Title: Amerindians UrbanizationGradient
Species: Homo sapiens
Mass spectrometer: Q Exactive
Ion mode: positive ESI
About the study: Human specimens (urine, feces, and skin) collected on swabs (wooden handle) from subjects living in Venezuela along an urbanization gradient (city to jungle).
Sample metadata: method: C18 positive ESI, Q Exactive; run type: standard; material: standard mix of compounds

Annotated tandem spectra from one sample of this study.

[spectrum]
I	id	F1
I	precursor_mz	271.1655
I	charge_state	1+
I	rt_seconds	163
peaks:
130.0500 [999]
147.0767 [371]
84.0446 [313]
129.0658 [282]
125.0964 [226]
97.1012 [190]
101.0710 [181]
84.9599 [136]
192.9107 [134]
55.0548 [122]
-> C13H22N2O4, seen as [M+H]+: FA 8:1 amide of glutamine. Double-bond position and branching are not determined. Belongs to N-acyl amide.
Annotated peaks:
- 55.0548 = C4H7+
- 84.0446 = C4H6NO+ (loss of C9H17NO3)
- 97.1012 = C7H13+ (loss of C6H10N2O4)
- 101.0710 = C4H9N2O+ (loss of C9H14O3)
- 125.0964 = C8H13O+ (loss of C5H10N2O3)
- 129.0658 = C5H9N2O2+ (loss of C8H14O2)
- 130.0500 = C5H8NO3+ (loss of C8H15NO)
- 147.0767 = C5H11N2O3+ (loss of C8H12O)

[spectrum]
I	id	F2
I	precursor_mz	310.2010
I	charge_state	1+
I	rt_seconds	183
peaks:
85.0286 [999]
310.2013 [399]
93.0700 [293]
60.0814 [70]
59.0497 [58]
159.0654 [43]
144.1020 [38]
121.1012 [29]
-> Ion formula C17H28NO4+; adduct and structure open. Likely class: Fatty Acyls.
Annotated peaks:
- 59.0497 = C3H7O+
- 60.0814 = C3H10N+
- 85.0286 = C4H5O2+
- 93.0700 = C7H9+
- 159.0654 = C7H11O4+ (loss of C10H17N)
- 310.2013 = C17H28NO4+ (precursor)

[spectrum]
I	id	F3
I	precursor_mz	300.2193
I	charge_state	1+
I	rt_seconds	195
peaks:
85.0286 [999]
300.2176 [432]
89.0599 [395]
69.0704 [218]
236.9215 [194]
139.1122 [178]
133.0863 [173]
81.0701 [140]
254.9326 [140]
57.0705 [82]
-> Ion formula C16H30NO4+; adduct and structure open. Likely class: Fatty Acyls.
Annotated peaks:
- 57.0705 = C4H9+
- 69.0704 = C5H9+
- 81.0701 = C6H9+
- 85.0286 = C4H5O2+
- 139.1122 = C9H15O+ (loss of C7H15NO3)
- 300.2176 = C16H30NO4+ (precursor)

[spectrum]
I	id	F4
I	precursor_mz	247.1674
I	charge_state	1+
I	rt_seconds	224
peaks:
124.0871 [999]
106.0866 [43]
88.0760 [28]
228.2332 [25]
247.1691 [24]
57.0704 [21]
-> Ion formula C12H19N6+; adduct and structure open.
Annotated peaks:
- 124.0871 = C6H10N3+ (loss of C6H9N3)
- 247.1691 = C12H19N6+ (precursor)

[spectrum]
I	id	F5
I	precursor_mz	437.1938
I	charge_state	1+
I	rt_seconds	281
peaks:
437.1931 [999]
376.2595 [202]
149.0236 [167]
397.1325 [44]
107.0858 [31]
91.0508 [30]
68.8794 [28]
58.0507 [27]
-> No confident match or formula.

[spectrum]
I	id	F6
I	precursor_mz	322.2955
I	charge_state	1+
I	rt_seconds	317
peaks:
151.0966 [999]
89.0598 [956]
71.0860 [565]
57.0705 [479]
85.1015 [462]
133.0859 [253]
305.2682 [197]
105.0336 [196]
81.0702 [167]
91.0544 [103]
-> Ion C17H40NO4+, likely [M+NH4]+ of C17H36O4; structure open. Likely class: Organooxygen compounds.
Chance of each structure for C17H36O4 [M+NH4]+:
- 2-[2-(2-undecoxyethoxy)ethoxy]ethanol, CCCCCCCCCCCOCCOCCOCCO 44%
- 2-[2-[2-(8-methyldecoxy)ethoxy]ethoxy]ethanol, CCC(C)CCCCCCCOCCOCCOCCO 4%
- other 52%
Annotated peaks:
- 57.0705 = C4H9+
- 71.0860 = C5H11+
- 81.0702 = C6H9+
- 85.1015 = C6H13+
- 91.0544 = C7H7+
- 151.0966 = C6H15O4+ (loss of C11H25N)
- 305.2682 = C17H37O4+ (loss of NH3)

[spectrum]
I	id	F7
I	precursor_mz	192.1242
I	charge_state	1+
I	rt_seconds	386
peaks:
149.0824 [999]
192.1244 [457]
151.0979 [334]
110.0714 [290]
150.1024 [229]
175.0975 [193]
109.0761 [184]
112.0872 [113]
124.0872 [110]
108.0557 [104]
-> Ion formula C9H14N5+; adduct and structure open.
Annotated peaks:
- 108.0557 = C5H6N3+ (loss of C4H8N2)
- 109.0761 = C6H9N2+ (loss of C3H5N3)
- 110.0714 = C5H8N3+ (loss of C4H6N2)
- 112.0872 = C5H10N3+ (loss of C4H4N2)
- 124.0872 = C6H10N3+ (loss of C3H4N2)
- 149.0824 = C7H9N4+ (loss of C2H5N)
- 150.1024 = C8H12N3+ (loss of CH2N2)
- 151.0979 = C7H11N4+ (loss of C2H3N)
- 175.0975 = C9H11N4+ (loss of NH3)
- 192.1244 = C9H14N5+ (precursor)

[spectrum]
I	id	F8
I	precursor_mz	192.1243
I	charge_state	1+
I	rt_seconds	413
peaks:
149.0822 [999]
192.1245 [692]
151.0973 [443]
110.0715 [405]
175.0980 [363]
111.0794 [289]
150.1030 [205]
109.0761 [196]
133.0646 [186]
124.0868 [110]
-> Ion formula C9H14N5+; adduct and structure open.
Annotated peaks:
- 109.0761 = C6H9N2+ (loss of C3H5N3)
- 110.0715 = C5H8N3+ (loss of C4H6N2)
- 124.0868 = C6H10N3+ (loss of C3H4N2)
- 133.0646 = C7H7N3+•
- 149.0822 = C7H9N4+ (loss of C2H5N)
- 150.1030 = C8H12N3+ (loss of CH2N2)
- 151.0973 = C7H11N4+ (loss of C2H3N)
- 175.0980 = C9H11N4+ (loss of NH3)
- 192.1245 = C9H14N5+ (precursor)
